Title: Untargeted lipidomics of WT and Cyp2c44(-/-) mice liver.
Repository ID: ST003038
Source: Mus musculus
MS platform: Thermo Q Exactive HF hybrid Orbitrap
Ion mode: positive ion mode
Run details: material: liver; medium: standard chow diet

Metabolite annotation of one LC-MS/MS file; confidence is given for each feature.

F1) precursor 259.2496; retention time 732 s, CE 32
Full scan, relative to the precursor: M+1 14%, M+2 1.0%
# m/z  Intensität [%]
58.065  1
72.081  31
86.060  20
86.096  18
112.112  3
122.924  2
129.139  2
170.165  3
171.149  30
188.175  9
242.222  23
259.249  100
C13H31N4O+; most likely C13H30N4O as [M+H]+. No structure assigned. Class: Carboxylic acids and derivatives. Confidence 1.00.
Peak assignments: m/z 259.249 precursor | m/z 242.222 C13H28N3O+ loss of NH3 | m/z 188.175 C9H22N3O+ loss of C4H9N | m/z 171.149 C9H19N2O+ loss of C4H12N2 | m/z 170.165 C9H20N3+ loss of C4H11NO | m/z 129.139 C7H17N2+ | m/z 112.112 C7H14N+ | m/z 86.096 C5H12N+ | m/z 86.060 C4H8NO+ | m/z 72.081 C4H10N+
Chance of each structure for C13H30N4O [M+H]+: 2-amino-N-[3-(4-aminobutylamino)propyl]-4-methylpentanamide, CC(C)CC(N)C(=O)NCCCNCCCCN 0.21 | CCC(C)C(N)C(=O)NCCCNCCCCN (in silico) 0.10 | something else 0.69

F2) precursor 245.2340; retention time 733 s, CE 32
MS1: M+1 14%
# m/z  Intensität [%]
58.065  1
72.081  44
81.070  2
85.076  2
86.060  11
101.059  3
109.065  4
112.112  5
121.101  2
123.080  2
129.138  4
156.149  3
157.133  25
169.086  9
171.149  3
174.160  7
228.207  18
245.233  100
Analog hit: a known compound | CCCC(=O)NCCCCNCCCN | [M+H]+ | delta +29.0265 | +CH3N. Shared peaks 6, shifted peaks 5. Likely C12H28N4O, observed as [M+H]+. The formula is firmer than the structure.
Peak assignments: m/z 245.233 precursor | m/z 228.207 C12H26N3O+ loss of NH3 | m/z 174.160 C8H20N3O+ loss of C4H9N | m/z 171.149 C9H19N2O+ loss of C3H10N2 | m/z 157.133 C8H17N2O+ loss of C4H12N2 | m/z 129.138 C7H17N2+ | m/z 112.112 C7H14N+ | m/z 72.081 C4H10N+ | m/z 58.065 C3H8N+

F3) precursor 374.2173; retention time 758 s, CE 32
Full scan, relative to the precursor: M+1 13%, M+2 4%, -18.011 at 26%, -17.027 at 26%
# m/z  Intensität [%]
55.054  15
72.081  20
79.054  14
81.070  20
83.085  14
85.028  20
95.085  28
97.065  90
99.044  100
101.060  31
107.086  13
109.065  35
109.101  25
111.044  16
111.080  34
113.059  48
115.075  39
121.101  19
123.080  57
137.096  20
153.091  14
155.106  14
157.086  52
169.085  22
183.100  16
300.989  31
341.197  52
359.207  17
The ion is C18H32NO7+. Confidence 0.93.
Peak assignments: m/z 183.100 C10H15O3+ | m/z 169.085 C9H13O3+ | m/z 157.086 C8H13O3+ | m/z 155.106 C9H15O2+ | m/z 153.091 C9H13O2+ | m/z 137.096 C9H13O+ | m/z 115.075 C6H11O2+ | m/z 113.059 C6H9O2+ | m/z 111.080 C7H11O+ | m/z 111.044 C6H7O2+ | m/z 109.101 C8H13+ | m/z 109.065 C7H9O+ | m/z 107.086 C8H11+ | m/z 101.060 C5H9O2+ | m/z 99.044 C5H7O2+ | m/z 97.065 C6H9O+ | m/z 95.085 C7H11+ | m/z 85.028 C4H5O2+ | m/z 83.085 C6H11+ | m/z 81.070 C6H9+ | m/z 79.054 C6H7+ | m/z 55.054 C4H7+

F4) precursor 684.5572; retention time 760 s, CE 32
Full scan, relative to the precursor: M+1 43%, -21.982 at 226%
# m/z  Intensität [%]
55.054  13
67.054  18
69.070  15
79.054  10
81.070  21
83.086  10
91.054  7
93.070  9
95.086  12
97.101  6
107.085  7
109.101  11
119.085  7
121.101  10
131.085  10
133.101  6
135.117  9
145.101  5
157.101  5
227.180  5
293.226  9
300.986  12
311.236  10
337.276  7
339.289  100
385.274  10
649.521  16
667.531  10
Tentative composition C43H74NO5+.
Peak assignments: m/z 667.531 C43H71O5+ loss of NH3 | m/z 649.521 C43H69O4+ loss of H2O + NH3 | m/z 385.274 C25H37O3+ | m/z 339.289 C21H39O3+ | m/z 311.236 C22H31O+ | m/z 293.226 C22H29+ | m/z 227.180 C17H23+ | m/z 157.101 C12H13+ | m/z 145.101 C11H13+ | m/z 135.117 C10H15+ | m/z 133.101 C10H13+ | m/z 131.085 C10H11+ | m/z 119.085 C9H11+ | m/z 109.101 C8H13+ | m/z 107.085 C8H11+ | m/z 97.101 C7H13+ | m/z 95.086 C7H11+ | m/z 93.070 C7H9+ | m/z 91.054 C7H7+ | m/z 83.086 C6H11+ | m/z 81.070 C6H9+ | m/z 79.054 C6H7+ | m/z 69.070 C5H9+ | m/z 67.054 C5H7+ | m/z 55.054 C4H7+

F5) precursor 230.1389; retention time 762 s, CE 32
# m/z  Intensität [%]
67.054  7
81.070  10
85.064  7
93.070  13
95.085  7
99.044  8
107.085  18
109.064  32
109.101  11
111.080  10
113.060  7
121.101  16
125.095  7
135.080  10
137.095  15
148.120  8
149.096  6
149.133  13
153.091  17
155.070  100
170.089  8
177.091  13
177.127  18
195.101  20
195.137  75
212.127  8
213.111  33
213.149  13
C11H20NO4+; most likely C11H16O4 as [M+NH4]+. No structure assigned. Confidence 0.95.
Peak assignments: m/z 213.111 C11H17O4+ loss of NH3 | m/z 212.127 C11H18NO3+ loss of H2O | m/z 195.101 C11H15O3+ loss of H2O + NH3 | m/z 177.091 C11H13O2+ loss of 2 H2O + NH3 | m/z 155.070 C8H11O3+ loss of C3H9NO | m/z 153.091 C9H13O2+ loss of C2H7NO2 | m/z 149.096 C10H13O+ loss of CH7NO3 | m/z 137.095 C9H13O+ loss of C2H7NO3 | m/z 135.080 C9H11O+ loss of C2H9NO3 | m/z 125.095 C8H13O+ | m/z 113.060 C6H9O2+ | m/z 111.080 C7H11O+ | m/z 109.101 C8H13+ | m/z 109.064 C7H9O+ | m/z 107.085 C8H11+ | m/z 99.044 C5H7O2+ | m/z 95.085 C7H11+ | m/z 93.070 C7H9+ | m/z 85.064 C5H9O+ | m/z 81.070 C6H9+ | m/z 67.054 C5H7+

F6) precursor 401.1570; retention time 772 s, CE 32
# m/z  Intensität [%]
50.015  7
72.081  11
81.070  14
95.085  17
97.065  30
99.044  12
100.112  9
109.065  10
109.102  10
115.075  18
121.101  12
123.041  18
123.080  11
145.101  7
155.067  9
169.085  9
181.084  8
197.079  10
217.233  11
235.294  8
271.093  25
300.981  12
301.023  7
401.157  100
C17H30KO8+; most likely C17H30O8 as [M+K]+. No structure assigned. This ion alone may not settle the call. Confidence 0.90.
Peak assignments: m/z 401.157 precursor | m/z 271.093 C11H20KO5+ | m/z 197.079 C10H13O4+ | m/z 169.085 C9H13O3+ | m/z 145.101 C11H13+ | m/z 115.075 C6H11O2+ | m/z 109.102 C8H13+ | m/z 109.065 C7H9O+ | m/z 99.044 C5H7O2+ | m/z 97.065 C6H9O+ | m/z 95.085 C7H11+ | m/z 81.070 C6H9+ | m/z 50.015 C4H2+•

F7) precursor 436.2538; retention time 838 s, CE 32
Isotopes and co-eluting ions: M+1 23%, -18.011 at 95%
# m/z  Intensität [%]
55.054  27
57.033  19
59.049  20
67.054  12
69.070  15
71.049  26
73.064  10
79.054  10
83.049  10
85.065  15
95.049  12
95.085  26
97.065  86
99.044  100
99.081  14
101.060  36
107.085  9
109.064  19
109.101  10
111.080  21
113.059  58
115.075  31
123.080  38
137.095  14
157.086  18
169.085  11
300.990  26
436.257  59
C20H38NO9+; most likely C20H34O9 as [M+NH4]+. No structure assigned. Confidence 0.93.
Peak assignments: m/z 436.257 precursor | m/z 169.085 C9H13O3+ | m/z 157.086 C8H13O3+ | m/z 137.095 C9H13O+ | m/z 115.075 C6H11O2+ | m/z 113.059 C6H9O2+ | m/z 111.080 C7H11O+ | m/z 109.101 C8H13+ | m/z 109.064 C7H9O+ | m/z 107.085 C8H11+ | m/z 101.060 C5H9O2+ | m/z 99.081 C6H11O+ | m/z 99.044 C5H7O2+ | m/z 97.065 C6H9O+ | m/z 95.085 C7H11+ | m/z 95.049 C6H7O+ | m/z 85.065 C5H9O+ | m/z 83.049 C5H7O+ | m/z 79.054 C6H7+ | m/z 73.064 C4H9O+ | m/z 71.049 C4H7O+ | m/z 69.070 C5H9+ | m/z 67.054 C5H7+ | m/z 59.049 C3H7O+ | m/z 57.033 C3H5O+ | m/z 55.054 C4H7+

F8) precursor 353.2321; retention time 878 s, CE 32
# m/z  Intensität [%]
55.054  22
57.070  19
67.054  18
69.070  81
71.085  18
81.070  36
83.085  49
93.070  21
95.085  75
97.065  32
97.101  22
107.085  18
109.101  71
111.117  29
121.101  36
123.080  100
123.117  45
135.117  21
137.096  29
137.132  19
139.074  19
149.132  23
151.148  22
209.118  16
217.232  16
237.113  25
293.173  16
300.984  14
The ion is C20H33O5+. Confidence 0.99.
Peak assignments: m/z 293.173 C17H25O4+ loss of C3H8O | m/z 237.113 C13H17O4+ | m/z 209.118 C12H17O3+ | m/z 151.148 C11H19+ | m/z 149.132 C11H17+ | m/z 139.074 C8H11O2+ | m/z 137.132 C10H17+ | m/z 137.096 C9H13O+ | m/z 135.117 C10H15+ | m/z 111.117 C8H15+ | m/z 109.101 C8H13+ | m/z 107.085 C8H11+ | m/z 97.101 C7H13+ | m/z 97.065 C6H9O+ | m/z 95.085 C7H11+ | m/z 93.070 C7H9+ | m/z 83.085 C6H11+ | m/z 81.070 C6H9+ | m/z 71.085 C5H11+ | m/z 69.070 C5H9+ | m/z 67.054 C5H7+ | m/z 57.070 C4H9+ | m/z 55.054 C4H7+
